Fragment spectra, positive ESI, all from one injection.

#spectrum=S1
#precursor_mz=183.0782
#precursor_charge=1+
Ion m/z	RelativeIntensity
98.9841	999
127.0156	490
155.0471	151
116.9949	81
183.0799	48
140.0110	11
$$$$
Best structure, with high confidence: Triethyl phosphate, CCOP(=O)(OCC)OCC (C6H15O4P, [M+H]+). Class: Organic phosphoric acids and derivatives. RT 7.5 min.
Possible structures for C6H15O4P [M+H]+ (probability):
0.98 Triethyl phosphate, CCOP(=O)(OCC)OCC
0.02 other
Annotated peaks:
183.0799 C6H16O4P+ precursor
155.0471 C4H12O4P+
127.0156 C2H8O4P+
98.9841 H4O4P+

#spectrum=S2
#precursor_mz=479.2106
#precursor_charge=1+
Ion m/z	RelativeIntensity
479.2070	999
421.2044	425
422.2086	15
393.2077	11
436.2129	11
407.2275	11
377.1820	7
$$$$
No annotation. RT 7.1 min.

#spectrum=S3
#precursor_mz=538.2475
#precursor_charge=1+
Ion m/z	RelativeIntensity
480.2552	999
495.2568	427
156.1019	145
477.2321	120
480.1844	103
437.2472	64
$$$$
No confident match or formula. RT 6.6 min.

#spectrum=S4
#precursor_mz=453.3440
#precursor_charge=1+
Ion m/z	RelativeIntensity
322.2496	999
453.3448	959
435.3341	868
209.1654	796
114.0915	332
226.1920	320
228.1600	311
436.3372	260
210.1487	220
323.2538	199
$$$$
The ion is C24H45N4O4+. RT 6.6 min.
Annotated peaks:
453.3448 C24H45N4O4+ precursor
435.3341 C24H43N4O3+
322.2496 C18H32N3O2+
228.1600 C12H22NO3+
226.1920 C12H24N3O+
210.1487 C12H20NO2+
209.1654 C12H21N2O+
114.0915 C6H12NO+

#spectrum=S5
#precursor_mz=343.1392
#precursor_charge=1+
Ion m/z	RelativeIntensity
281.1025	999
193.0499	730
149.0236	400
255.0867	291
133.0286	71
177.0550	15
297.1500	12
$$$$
C16H23O8+; most likely C16H22O8 as [M+H]+. No structure assigned. Class: Benzene and substituted derivatives. RT 7.6 min.
Possible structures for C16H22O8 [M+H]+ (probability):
0.11 bis[2-(2-hydroxyethoxy)ethyl] benzene-1,3-dicarboxylate, O=C(OCCOCCO)c1cccc(C(=O)OCCOCCO)c1
0.10 bis[2-(2-hydroxyethoxy)ethyl] benzene-1,4-dicarboxylate, O=C(OCCOCCO)c1ccc(C(=O)OCCOCCO)cc1
0.79 other
Annotated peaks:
281.1025 C14H17O6+
255.0867 C12H15O6+
193.0499 C10H9O4+
149.0236 C8H5O3+
133.0286 C8H5O2+

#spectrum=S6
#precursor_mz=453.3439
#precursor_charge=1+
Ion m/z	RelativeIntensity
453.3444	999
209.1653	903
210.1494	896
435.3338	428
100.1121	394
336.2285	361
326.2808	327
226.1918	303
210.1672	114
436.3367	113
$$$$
The ion is C24H45N4O4+. Class: Lactams. RT 7.0 min.
Annotated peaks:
453.3444 C24H45N4O4+ precursor
435.3338 C24H43N4O3+
336.2285 C18H30N3O3+
326.2808 C18H36N3O2+
226.1918 C12H24N3O+
210.1494 C12H20NO2+
209.1653 C12H21N2O+
100.1121 C6H14N+

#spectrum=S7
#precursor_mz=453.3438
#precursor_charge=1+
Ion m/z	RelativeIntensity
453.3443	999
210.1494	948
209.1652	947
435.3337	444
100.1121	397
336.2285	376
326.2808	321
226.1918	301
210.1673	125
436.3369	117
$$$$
The ion is C24H45N4O4+. Class: Lactams. RT 6.9 min.
Annotated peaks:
453.3443 C24H45N4O4+ precursor
435.3337 C24H43N4O3+
336.2285 C18H30N3O3+
326.2808 C18H36N3O2+
226.1918 C12H24N3O+
210.1494 C12H20NO2+
209.1652 C12H21N2O+
100.1121 C6H14N+

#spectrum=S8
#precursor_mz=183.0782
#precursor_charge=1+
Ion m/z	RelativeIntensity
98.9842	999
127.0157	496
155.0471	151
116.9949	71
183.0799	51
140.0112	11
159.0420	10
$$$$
Best structure, with high confidence: Triethyl phosphate, CCOP(=O)(OCC)OCC (C6H15O4P, [M+H]+). Class: Organic phosphoric acids and derivatives. RT 7.3 min.
Possible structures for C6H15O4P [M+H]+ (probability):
0.98 Triethyl phosphate, CCOP(=O)(OCC)OCC
0.02 other
Annotated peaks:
183.0799 C6H16O4P+ precursor
155.0471 C4H12O4P+
127.0157 C2H8O4P+
98.9842 H4O4P+

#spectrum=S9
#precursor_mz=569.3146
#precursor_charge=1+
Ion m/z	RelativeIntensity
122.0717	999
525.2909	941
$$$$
Best structure, with high confidence: dodecaethylene glycol, OCCOCCOCCOCCOCCOCCOCCOCCOCCOCCOCCOCCO (C24H50O13, [M+Na]+). Class: Organooxygen compounds. Another ion of the same compound would help confirm this. RT 6.8 min.
Annotated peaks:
122.0717 C8H10O+•

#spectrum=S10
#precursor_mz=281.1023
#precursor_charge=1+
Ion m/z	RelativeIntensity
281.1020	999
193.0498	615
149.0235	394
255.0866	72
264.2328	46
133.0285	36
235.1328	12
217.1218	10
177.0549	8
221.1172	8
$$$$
Ion formula probably C14H17O6+. RT 7.5 min.
Annotated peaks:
281.1020 C14H17O6+ precursor
255.0866 C12H15O6+
193.0498 C10H9O4+
149.0235 C8H5O3+
133.0285 C8H5O2+

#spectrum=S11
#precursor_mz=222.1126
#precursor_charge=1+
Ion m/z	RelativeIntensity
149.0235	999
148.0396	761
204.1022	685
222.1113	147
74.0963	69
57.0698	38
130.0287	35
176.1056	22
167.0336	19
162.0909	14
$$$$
C12H16NO3+; most likely C12H15NO3 as [M+H]+. No structure assigned. Class: Benzene and substituted derivatives. RT 7.1 min.
Possible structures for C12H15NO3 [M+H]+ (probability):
0.12 2-(butylcarbamoyl)benzoic acid, CCCCNC(=O)c1ccccc1C(=O)O
0.09 2-(2-methylpropylcarbamoyl)benzoic acid, CC(C)CNC(=O)c1ccccc1C(=O)O
0.79 other
Annotated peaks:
222.1113 C12H16NO3+ precursor
204.1022 C12H14NO2+
149.0235 C8H5O3+
148.0396 C8H6NO2+
74.0963 C4H12N+

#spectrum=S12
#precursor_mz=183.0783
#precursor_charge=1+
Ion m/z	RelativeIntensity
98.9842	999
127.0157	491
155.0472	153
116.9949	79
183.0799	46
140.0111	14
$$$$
Best structure, with high confidence: Triethyl phosphate, CCOP(=O)(OCC)OCC (C6H15O4P, [M+H]+). Class: Organic phosphoric acids and derivatives. RT 7.2 min.
Possible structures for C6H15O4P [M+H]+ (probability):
0.98 Triethyl phosphate, CCOP(=O)(OCC)OCC
0.02 other
Annotated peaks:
183.0799 C6H16O4P+ precursor
155.0472 C4H12O4P+
127.0157 C2H8O4P+
98.9842 H4O4P+

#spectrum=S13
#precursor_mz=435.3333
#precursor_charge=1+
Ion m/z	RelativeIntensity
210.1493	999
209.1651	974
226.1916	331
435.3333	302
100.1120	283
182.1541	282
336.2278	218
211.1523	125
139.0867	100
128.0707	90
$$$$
Ion formula probably C24H43N4O3+. RT 7.0 min.
Annotated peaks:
435.3333 C24H43N4O3+ precursor
336.2278 C18H30N3O3+
226.1916 C12H24N3O+
210.1493 C12H20NO2+
209.1651 C12H21N2O+
182.1541 C11H20NO+
139.0867 C7H11N2O+
128.0707 C6H10NO2+
100.1120 C6H14N+

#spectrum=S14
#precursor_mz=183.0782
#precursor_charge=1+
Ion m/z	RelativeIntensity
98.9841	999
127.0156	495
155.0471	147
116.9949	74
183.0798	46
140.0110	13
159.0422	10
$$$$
Best structure, with high confidence: Triethyl phosphate, CCOP(=O)(OCC)OCC (C6H15O4P, [M+H]+). Class: Organic phosphoric acids and derivatives. RT 7.2 min.
Possible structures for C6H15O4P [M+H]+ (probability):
0.98 Triethyl phosphate, CCOP(=O)(OCC)OCC
0.02 other
Annotated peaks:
183.0798 C6H16O4P+ precursor
155.0471 C4H12O4P+
127.0156 C2H8O4P+
98.9841 H4O4P+

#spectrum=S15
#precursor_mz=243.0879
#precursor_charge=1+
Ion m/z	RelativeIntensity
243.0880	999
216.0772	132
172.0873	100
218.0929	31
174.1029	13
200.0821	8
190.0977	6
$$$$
Best structure, with high confidence: lumichrome, Cc1cc2nc3[nH]c(=O)[nH]c(=O)c3nc2cc1C (C12H10N4O2, [M+H]+). Class: Pteridines and derivatives. RT 7.6 min.
Possible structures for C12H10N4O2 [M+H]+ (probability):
0.94 lumichrome, Cc1cc2nc3[nH]c(=O)[nH]c(=O)c3nc2cc1C
0.06 other
Annotated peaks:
243.0880 C12H11N4O2+ precursor
216.0772 C11H10N3O2+
200.0821 C11H10N3O+
172.0873 C10H10N3+

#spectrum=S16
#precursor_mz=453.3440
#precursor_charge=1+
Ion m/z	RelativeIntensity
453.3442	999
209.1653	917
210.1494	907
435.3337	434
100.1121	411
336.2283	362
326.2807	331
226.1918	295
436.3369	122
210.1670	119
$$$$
The ion is C24H45N4O4+. Class: Lactams. RT 7.0 min.
Annotated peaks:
453.3442 C24H45N4O4+ precursor
435.3337 C24H43N4O3+
336.2283 C18H30N3O3+
326.2807 C18H36N3O2+
226.1918 C12H24N3O+
210.1494 C12H20NO2+
209.1653 C12H21N2O+
100.1121 C6H14N+

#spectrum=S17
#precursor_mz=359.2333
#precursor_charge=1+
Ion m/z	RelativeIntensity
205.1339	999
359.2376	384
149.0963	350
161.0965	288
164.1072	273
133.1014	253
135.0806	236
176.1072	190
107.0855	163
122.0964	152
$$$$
The ion is C21H31N2O3+. RT 7.1 min.
Annotated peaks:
205.1339 C12H17N2O+
176.1072 C11H14NO+
164.1072 C10H14NO+
161.0965 C11H13O+
149.0963 C10H13O+
135.0806 C9H11O+
133.1014 C10H13+
122.0964 C8H12N+
107.0855 C8H11+

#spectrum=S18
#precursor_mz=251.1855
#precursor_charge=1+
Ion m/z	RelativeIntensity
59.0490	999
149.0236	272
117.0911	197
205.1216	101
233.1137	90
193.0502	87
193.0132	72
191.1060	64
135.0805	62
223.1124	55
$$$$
C12H27O5+; most likely C12H26O5 as [M+H]+. No structure assigned. Class: Organooxygen compounds. RT 6.7 min.
Possible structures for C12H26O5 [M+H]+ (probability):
0.48 Tetrapropylene glycol, CC(O)COC(C)COC(C)COC(C)CO
0.07 CC(O)COCC(C)OC(C)COCC(C)O
0.04 CC(O)COC(C)COCC(C)OCC(C)O
0.04 1-[2-[2-(2-hydroxypropoxy)propoxy]propoxy]propan-2-ol, CC(O)COCC(C)OCC(C)OCC(C)O
0.37 other
Annotated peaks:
135.0805 C9H11O+
117.0911 C6H13O2+
59.0490 C3H7O+

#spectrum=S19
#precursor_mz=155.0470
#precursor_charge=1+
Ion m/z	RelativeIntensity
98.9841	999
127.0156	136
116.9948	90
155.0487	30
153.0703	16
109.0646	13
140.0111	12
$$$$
The ion is C4H12O4P+. Class: Organic phosphoric acids and derivatives. May be an in-source fragment. RT 7.3 min.
Annotated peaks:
127.0156 C2H8O4P+
98.9841 H4O4P+

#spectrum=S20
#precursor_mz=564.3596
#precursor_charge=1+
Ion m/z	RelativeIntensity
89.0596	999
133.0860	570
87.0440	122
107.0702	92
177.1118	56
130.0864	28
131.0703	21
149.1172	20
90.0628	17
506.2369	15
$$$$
Tentative: dodecaethylene glycol (C24H50O13, [M+NH4]+), OCCOCCOCCOCCOCCOCCOCCOCCOCCOCCOCCOCCO, or a close isomer. Compound class: Organooxygen compounds. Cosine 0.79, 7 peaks. RT 6.9 min.
Annotated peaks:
177.1118 C8H17O4+
133.0860 C6H13O3+
131.0703 C6H11O3+
89.0596 C4H9O2+
87.0440 C4H7O2+

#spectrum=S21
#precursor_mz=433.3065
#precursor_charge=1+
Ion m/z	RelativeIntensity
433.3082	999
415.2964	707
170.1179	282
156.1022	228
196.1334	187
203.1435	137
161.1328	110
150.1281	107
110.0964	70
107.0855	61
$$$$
The ion is C25H41N2O4+. RT 7.5 min.
Annotated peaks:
433.3082 C25H41N2O4+ precursor
415.2964 C25H39N2O3+
203.1435 C14H19O+
196.1334 C11H18NO2+
170.1179 C9H16NO2+
161.1328 C12H17+
156.1022 C8H14NO2+
150.1281 C10H16N+
110.0964 C7H12N+
107.0855 C8H11+

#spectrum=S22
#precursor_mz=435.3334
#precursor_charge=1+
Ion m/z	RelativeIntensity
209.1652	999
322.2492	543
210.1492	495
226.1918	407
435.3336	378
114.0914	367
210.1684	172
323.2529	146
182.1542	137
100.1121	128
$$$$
Ion formula probably C24H43N4O3+. RT 6.7 min.
Annotated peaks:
435.3336 C24H43N4O3+ precursor
322.2492 C18H32N3O2+
226.1918 C12H24N3O+
210.1492 C12H20NO2+
209.1652 C12H21N2O+
182.1542 C11H20NO+
114.0914 C6H12NO+
100.1121 C6H14N+

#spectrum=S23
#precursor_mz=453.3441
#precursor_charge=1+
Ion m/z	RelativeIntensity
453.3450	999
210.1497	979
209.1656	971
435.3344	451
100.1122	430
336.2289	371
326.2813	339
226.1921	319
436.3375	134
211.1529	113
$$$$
The ion is C24H45N4O4+. Class: Lactams. RT 6.8 min.
Annotated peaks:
453.3450 C24H45N4O4+ precursor
435.3344 C24H43N4O3+
336.2289 C18H30N3O3+
226.1921 C12H24N3O+
210.1497 C12H20NO2+
209.1656 C12H21N2O+
100.1122 C6H14N+

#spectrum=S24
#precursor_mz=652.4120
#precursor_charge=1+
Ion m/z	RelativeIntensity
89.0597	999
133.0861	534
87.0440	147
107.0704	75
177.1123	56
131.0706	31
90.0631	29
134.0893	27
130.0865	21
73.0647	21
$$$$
Tentative: HO-PEG14-OH (C28H58O15, [M+NH4]+), OCCOCCOCCOCCOCCOCCOCCOCCOCCOCCOCCOCCOCCOCCO, or a close isomer. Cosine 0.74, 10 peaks. RT 7.5 min.
Annotated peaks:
177.1123 C8H17O4+
133.0861 C6H13O3+
131.0706 C6H11O3+
89.0597 C4H9O2+
87.0440 C4H7O2+
73.0647 C4H9O+

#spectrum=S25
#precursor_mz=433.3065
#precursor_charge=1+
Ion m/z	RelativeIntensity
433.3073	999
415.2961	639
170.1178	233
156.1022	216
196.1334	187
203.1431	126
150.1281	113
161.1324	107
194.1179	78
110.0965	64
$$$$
The ion is C25H41N2O4+. RT 7.3 min.
Annotated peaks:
433.3073 C25H41N2O4+ precursor
415.2961 C25H39N2O3+
203.1431 C14H19O+
196.1334 C11H18NO2+
194.1179 C11H16NO2+
170.1178 C9H16NO2+
161.1324 C12H17+
156.1022 C8H14NO2+
150.1281 C10H16N+
110.0965 C7H12N+

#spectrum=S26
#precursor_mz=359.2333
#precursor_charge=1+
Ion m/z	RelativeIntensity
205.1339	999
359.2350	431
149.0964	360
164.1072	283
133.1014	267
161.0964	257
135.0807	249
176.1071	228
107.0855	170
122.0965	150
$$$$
The ion is C21H31N2O3+. RT 7.2 min.
Annotated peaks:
359.2350 C21H31N2O3+ precursor
205.1339 C12H17N2O+
176.1071 C11H14NO+
164.1072 C10H14NO+
161.0964 C11H13O+
149.0964 C10H13O+
135.0807 C9H11O+
133.1014 C10H13+
122.0965 C8H12N+
107.0855 C8H11+

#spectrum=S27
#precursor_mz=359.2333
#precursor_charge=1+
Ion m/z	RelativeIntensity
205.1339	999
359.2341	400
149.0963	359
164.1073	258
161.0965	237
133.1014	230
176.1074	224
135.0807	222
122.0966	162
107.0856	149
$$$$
The ion is C21H31N2O3+. RT 6.7 min.
Annotated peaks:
359.2341 C21H31N2O3+ precursor
205.1339 C12H17N2O+
176.1074 C11H14NO+
164.1073 C10H14NO+
161.0965 C11H13O+
149.0963 C10H13O+
135.0807 C9H11O+
133.1014 C10H13+
122.0966 C8H12N+
107.0856 C8H11+

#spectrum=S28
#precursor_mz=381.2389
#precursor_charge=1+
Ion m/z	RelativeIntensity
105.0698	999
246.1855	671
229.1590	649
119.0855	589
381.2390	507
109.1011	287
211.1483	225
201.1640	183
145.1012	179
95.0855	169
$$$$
C20H33N2O5+ fits the precursor and fragments; [M+H]+ of C20H32N2O5. Structure not assigned. RT 7.6 min.
Annotated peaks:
381.2390 C20H33N2O5+ precursor
246.1855 C16H24NO+
229.1590 C16H21O+
201.1640 C15H21+
145.1012 C11H13+
119.0855 C9H11+
109.1011 C8H13+
105.0698 C8H9+
95.0855 C7H11+

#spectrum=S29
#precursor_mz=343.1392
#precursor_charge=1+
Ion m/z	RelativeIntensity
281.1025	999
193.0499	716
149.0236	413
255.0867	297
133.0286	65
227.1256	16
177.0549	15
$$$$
C16H23O8+; most likely C16H22O8 as [M+H]+. No structure assigned. Class: Benzene and substituted derivatives. RT 7.4 min.
Possible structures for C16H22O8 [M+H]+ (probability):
0.11 bis[2-(2-hydroxyethoxy)ethyl] benzene-1,3-dicarboxylate, O=C(OCCOCCO)c1cccc(C(=O)OCCOCCO)c1
0.10 bis[2-(2-hydroxyethoxy)ethyl] benzene-1,4-dicarboxylate, O=C(OCCOCCO)c1ccc(C(=O)OCCOCCO)cc1
0.79 other
Annotated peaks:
281.1025 C14H17O6+
255.0867 C12H15O6+
193.0499 C10H9O4+
149.0236 C8H5O3+
133.0286 C8H5O2+

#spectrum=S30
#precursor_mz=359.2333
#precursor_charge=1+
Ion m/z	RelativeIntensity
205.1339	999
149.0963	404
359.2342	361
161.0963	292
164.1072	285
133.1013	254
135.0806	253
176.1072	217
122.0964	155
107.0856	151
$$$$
The ion is C21H31N2O3+. RT 7.1 min.
Annotated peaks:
359.2342 C21H31N2O3+ precursor
205.1339 C12H17N2O+
176.1072 C11H14NO+
164.1072 C10H14NO+
161.0963 C11H13O+
149.0963 C10H13O+
135.0806 C9H11O+
133.1013 C10H13+
122.0964 C8H12N+
107.0856 C8H11+

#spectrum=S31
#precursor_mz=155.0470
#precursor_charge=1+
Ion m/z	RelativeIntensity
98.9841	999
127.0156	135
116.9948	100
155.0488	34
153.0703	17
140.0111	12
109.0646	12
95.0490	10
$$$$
The ion is C4H12O4P+. Class: Organic phosphoric acids and derivatives. May be an in-source fragment. RT 7.3 min.
Annotated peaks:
127.0156 C2H8O4P+
98.9841 H4O4P+

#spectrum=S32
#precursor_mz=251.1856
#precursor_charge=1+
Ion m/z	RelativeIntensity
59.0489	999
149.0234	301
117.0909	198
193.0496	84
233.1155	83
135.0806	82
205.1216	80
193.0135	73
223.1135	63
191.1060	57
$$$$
C12H27O5+; most likely C12H26O5 as [M+H]+. No structure assigned. Class: Organooxygen compounds. RT 6.7 min.
Possible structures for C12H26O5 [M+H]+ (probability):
0.48 Tetrapropylene glycol, CC(O)COC(C)COC(C)COC(C)CO
0.07 CC(O)COCC(C)OC(C)COCC(C)O
0.04 CC(O)COC(C)COCC(C)OCC(C)O
0.04 1-[2-[2-(2-hydroxypropoxy)propoxy]propoxy]propan-2-ol, CC(O)COCC(C)OCC(C)OCC(C)O
0.37 other
Annotated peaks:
135.0806 C9H11O+
117.0909 C6H13O2+
59.0489 C3H7O+

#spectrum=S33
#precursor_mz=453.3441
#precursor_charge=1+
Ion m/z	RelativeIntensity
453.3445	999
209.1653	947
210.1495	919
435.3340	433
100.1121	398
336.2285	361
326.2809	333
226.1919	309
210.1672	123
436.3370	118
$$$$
The ion is C24H45N4O4+. Class: Lactams. RT 6.9 min.
Annotated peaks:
453.3445 C24H45N4O4+ precursor
435.3340 C24H43N4O3+
336.2285 C18H30N3O3+
326.2809 C18H36N3O2+
226.1919 C12H24N3O+
210.1495 C12H20NO2+
209.1653 C12H21N2O+
100.1121 C6H14N+

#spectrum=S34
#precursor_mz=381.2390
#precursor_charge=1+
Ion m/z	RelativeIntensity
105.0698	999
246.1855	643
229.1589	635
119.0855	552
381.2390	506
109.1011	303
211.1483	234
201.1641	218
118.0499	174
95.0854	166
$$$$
Precursor ion composition C20H33N2O5+; no structure assigned. RT 7.6 min.
Annotated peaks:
381.2390 C20H33N2O5+ precursor
246.1855 C16H24NO+
229.1589 C16H21O+
201.1641 C15H21+
119.0855 C9H11+
118.0499 C4H8NO3+
109.1011 C8H13+
105.0698 C8H9+
95.0854 C7H11+

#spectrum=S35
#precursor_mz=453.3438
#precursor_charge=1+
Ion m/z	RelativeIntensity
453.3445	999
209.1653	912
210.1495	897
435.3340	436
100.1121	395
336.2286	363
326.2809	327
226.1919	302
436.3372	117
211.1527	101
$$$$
The ion is C24H45N4O4+. Class: Lactams. RT 7.2 min.
Annotated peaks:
453.3445 C24H45N4O4+ precursor
435.3340 C24H43N4O3+
336.2286 C18H30N3O3+
326.2809 C18H36N3O2+
226.1919 C12H24N3O+
210.1495 C12H20NO2+
209.1653 C12H21N2O+
100.1121 C6H14N+

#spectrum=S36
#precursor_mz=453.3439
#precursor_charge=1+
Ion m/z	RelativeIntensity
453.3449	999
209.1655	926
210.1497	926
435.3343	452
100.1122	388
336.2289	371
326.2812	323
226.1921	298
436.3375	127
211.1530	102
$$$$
The ion is C24H45N4O4+. Class: Lactams. RT 6.7 min.
Annotated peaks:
453.3449 C24H45N4O4+ precursor
435.3343 C24H43N4O3+
336.2289 C18H30N3O3+
326.2812 C18H36N3O2+
226.1921 C12H24N3O+
210.1497 C12H20NO2+
209.1655 C12H21N2O+
100.1122 C6H14N+

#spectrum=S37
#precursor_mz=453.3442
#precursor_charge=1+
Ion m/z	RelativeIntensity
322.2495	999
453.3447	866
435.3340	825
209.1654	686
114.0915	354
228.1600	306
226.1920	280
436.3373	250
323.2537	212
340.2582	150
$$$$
The ion is C24H45N4O4+. RT 6.6 min.
Annotated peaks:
453.3447 C24H45N4O4+ precursor
435.3340 C24H43N4O3+
322.2495 C18H32N3O2+
228.1600 C12H22NO3+
226.1920 C12H24N3O+
209.1654 C12H21N2O+
114.0915 C6H12NO+

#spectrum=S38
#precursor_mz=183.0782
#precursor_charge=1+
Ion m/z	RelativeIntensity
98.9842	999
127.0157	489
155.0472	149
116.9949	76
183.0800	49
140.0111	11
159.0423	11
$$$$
Best structure, with high confidence: Triethyl phosphate, CCOP(=O)(OCC)OCC (C6H15O4P, [M+H]+). Class: Organic phosphoric acids and derivatives. RT 7.4 min.
Possible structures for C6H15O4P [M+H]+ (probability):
0.98 Triethyl phosphate, CCOP(=O)(OCC)OCC
0.02 other
Annotated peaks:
183.0800 C6H16O4P+ precursor
155.0472 C4H12O4P+
127.0157 C2H8O4P+
98.9842 H4O4P+

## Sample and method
Source given for the study: environmental samples
Mass spectrometer: Q Exactive
Preparation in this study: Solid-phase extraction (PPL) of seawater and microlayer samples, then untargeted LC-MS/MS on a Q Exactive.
Setting: seaspray mesocosm
Material: total organic matter
Extract: solid-phase extraction (PPL)
Study: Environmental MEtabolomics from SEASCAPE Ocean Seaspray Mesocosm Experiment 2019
Keywords: Environmental Metabolomics, Seaspray Aerosol, DOM, Dissolved Organic Matter, Exometabolome
Accession: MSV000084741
